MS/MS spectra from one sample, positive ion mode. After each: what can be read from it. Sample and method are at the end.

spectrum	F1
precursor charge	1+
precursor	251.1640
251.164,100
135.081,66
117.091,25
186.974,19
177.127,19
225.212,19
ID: The ion is C15H23O3+. Retention time: 25.3 min. Collision energy 23.
Peaks: 251.164 C15H23O3+ (precursor); 177.127 C12H17O+ loss of C3H6O2; 135.081 C9H11O+; 117.091 C6H13O2+

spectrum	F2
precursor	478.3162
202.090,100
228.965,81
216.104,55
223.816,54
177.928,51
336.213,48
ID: Not annotated. Retention time: 26.2 min. Collision energy 23.

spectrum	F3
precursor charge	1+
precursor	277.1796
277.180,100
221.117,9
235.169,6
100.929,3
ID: The ion is C17H25O3+. Retention time: 26.5 min. Collision energy 23.
Peaks: 277.180 C17H25O3+ (precursor); 235.169 C15H23O2+ loss of C2H2O; 221.117 C13H17O3+ loss of C4H8
Structure candidates for C17H24O3 [M+H]+, most likely first: COc1c2c(cc3c1OC(C)(C)CC3)OC(C)(C)CC2: 0.06; COc1cc(CC=C(C)C)c(O)c2c1CCC(C)(C)O2: 0.04; other: 0.90

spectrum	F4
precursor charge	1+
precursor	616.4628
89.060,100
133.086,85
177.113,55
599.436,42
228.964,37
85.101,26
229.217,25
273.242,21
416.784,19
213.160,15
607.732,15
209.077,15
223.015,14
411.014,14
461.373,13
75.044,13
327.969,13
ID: C30H66NO11+; most likely C30H62O11 as [M+NH4]+. No structure assigned. Likely class: Organooxygen compounds. Retention time: 26.7 min. Collision energy 23.
Peaks: 599.436 C30H63O11+ loss of NH3; 273.242 C16H33O3+; 229.217 C14H29O2+; 177.113 C8H17O4+; 133.086 C6H13O3+; 89.060 C4H9O2+; 85.101 C6H13+; 75.044 C3H7O2+
Structure candidates for C30H62O11 [M+NH4]+, most likely first: CCCCCCCCCCOCCOCCOCCOCCOCCOCCOCCOCCOCCOCCO: 0.51; other: 0.49

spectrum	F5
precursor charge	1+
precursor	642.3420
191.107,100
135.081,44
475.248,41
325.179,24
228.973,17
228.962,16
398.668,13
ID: C39H48NO7+; most likely C39H44O7 as [M+NH4]+. No structure assigned. Likely class: Benzene and substituted derivatives. Retention time: 26.7 min. Collision energy 23.
Peaks: 475.248 C30H35O5+; 325.179 C21H25O3+; 191.107 C12H15O2+; 135.081 C9H11O+
Structure candidates for C39H44O7 [M+NH4]+, most likely first: CC(C)(c1ccc(OCC(O)COc2ccc(C(C)(C)c3ccc(OCC4CO4)cc3)cc2)cc1)c1ccc(OCC2CO2)cc1: 0.46; other: 0.54

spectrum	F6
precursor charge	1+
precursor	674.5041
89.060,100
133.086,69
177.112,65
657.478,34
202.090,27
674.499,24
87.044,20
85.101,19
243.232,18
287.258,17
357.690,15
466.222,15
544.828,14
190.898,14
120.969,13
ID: C33H72NO12+; most likely C33H68O12 as [M+NH4]+. No structure assigned. Likely class: Organooxygen compounds. Retention time: 26.7 min. Collision energy 23.
Peaks: 674.499 C33H72NO12+ (precursor); 657.478 C33H69O12+ loss of NH3; 287.258 C17H35O3+; 243.232 C15H31O2+; 177.112 C8H17O4+; 133.086 C6H13O3+; 89.060 C4H9O2+; 87.044 C4H7O2+; 85.101 C6H13+
Structure candidates for C33H68O12 [M+NH4]+, most likely first: CCCCCCCCCCCOCCOCCOCCOCCOCCOCCOCCOCCOCCOCCOCCO: 0.51; other: 0.49

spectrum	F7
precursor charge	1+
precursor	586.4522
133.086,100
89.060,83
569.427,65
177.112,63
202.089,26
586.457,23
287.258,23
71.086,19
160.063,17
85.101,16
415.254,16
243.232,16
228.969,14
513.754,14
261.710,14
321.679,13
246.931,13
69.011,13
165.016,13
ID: C29H64NO10+; most likely C29H60O10 as [M+NH4]+. No structure assigned. Likely class: Organooxygen compounds. Retention time: 26.7 min. Collision energy 23.
Peaks: 586.457 C29H64NO10+ (precursor); 569.427 C29H61O10+ loss of NH3; 415.254 C18H39O10+; 287.258 C17H35O3+; 243.232 C15H31O2+; 177.112 C8H17O4+; 133.086 C6H13O3+; 89.060 C4H9O2+; 85.101 C6H13+; 71.086 C5H11+
Structure candidates for C29H60O10 [M+NH4]+, most likely first: CCCCCCCCCCCOCCOCCOCCOCCOCCOCCOCCOCCOCCO: 0.52; other: 0.48

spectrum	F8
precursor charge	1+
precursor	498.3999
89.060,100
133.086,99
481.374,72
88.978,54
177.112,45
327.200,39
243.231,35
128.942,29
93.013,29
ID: C25H56NO8+; most likely C25H52O8 as [M+NH4]+. No structure assigned. Likely class: Organooxygen compounds. Retention time: 26.7 min. Collision energy 23.
Peaks: 481.374 C25H53O8+ loss of NH3; 327.200 C14H31O8+; 243.231 C15H31O2+; 177.112 C8H17O4+; 133.086 C6H13O3+; 89.060 C4H9O2+
Structure candidates for C25H52O8 [M+NH4]+, most likely first: CCCCCCCCCCCOCCOCCOCCOCCOCCOCCOCCO: 0.51; other: 0.49

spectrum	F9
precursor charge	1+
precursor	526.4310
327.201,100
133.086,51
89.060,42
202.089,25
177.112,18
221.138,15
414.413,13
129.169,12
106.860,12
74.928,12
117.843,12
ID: C27H60NO8+; most likely C27H56O8 as [M+NH4]+. No structure assigned. Likely class: Organooxygen compounds. Retention time: 26.7 min. Collision energy 23.
Peaks: 327.201 C14H31O8+
Structure candidates for C27H56O8 [M+NH4]+, most likely first: CCCCCCCCCCCC(C)OCCOCCOCCOCCOCCOCCOCCO (in silico): 0.07; CCCCCCCCCCCCCOCCOCCOCCOCCOCCOCCOCCO: 0.07; other: 0.86

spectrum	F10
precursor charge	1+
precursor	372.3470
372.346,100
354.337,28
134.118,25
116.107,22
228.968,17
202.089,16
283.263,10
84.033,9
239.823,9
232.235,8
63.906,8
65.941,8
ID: The ion is C22H46NO3+. Retention time: 27.0 min. Collision energy 23.
Peaks: 372.346 C22H46NO3+ (precursor); 354.337 C22H44NO2+ loss of H2O; 283.263 C18H35O2+ loss of C4H11NO; 134.118 C6H16NO2+; 116.107 C6H14NO+
Structure candidates for C22H45NO3 [M+H]+, most likely first: N,N-bis(2-hydroxypropyl)hexadecanamide, CCCCCCCCCCCCCCCC(=O)N(CC(C)O)CC(C)O: 0.06; CCCCCCCCCCCCCCCCCC(O)CC(=O)NCCO (in silico): 0.04; other: 0.90

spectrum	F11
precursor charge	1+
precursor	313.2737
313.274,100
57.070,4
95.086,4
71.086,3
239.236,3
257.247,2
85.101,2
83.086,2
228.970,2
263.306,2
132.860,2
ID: The ion is C19H37O3+. Retention time: 27.0 min. Collision energy 23.
Peaks: 313.274 C19H37O3+ (precursor); 257.247 C16H33O2+ loss of C3H4O; 239.236 C16H31O+ loss of C3H6O2; 95.086 C7H11+; 85.101 C6H13+; 83.086 C6H11+; 71.086 C5H11+; 57.070 C4H9+

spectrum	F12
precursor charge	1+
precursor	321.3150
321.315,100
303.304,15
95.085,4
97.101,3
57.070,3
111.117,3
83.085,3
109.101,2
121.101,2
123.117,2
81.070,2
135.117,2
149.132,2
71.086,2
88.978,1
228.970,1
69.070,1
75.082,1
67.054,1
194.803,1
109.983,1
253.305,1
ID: The ion is C22H41O+. Retention time: 27.6 min. Collision energy 23.
Peaks: 321.315 C22H41O+ (precursor); 303.304 C22H39+ loss of H2O; 149.132 C11H17+; 135.117 C10H15+; 123.117 C9H15+; 121.101 C9H13+; 111.117 C8H15+; 109.101 C8H13+; 97.101 C7H13+; 95.085 C7H11+; 83.085 C6H11+; 81.070 C6H9+; 71.086 C5H11+; 69.070 C5H9+; 67.054 C5H7+; 57.070 C4H9+

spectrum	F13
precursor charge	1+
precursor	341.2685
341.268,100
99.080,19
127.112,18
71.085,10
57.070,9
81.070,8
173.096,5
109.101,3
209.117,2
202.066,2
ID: The ion is C20H37O4+. Retention time: 27.7 min. Collision energy 23.
Peaks: 341.268 C20H37O4+ (precursor); 173.096 C12H13O+; 127.112 C8H15O+; 109.101 C8H13+; 99.080 C6H11O+; 81.070 C6H9+; 71.085 C5H11+; 57.070 C4H9+

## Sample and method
Source: Homo sapiens
MS platform: Thermo Orbitrap Exploris 240
Material: cultured fibroblast cells
Treatment: HCMV infection (TB40/E-GFP)
Time: 48 hours post infection
Strain: HFF-hTERT fibroblasts
Sample: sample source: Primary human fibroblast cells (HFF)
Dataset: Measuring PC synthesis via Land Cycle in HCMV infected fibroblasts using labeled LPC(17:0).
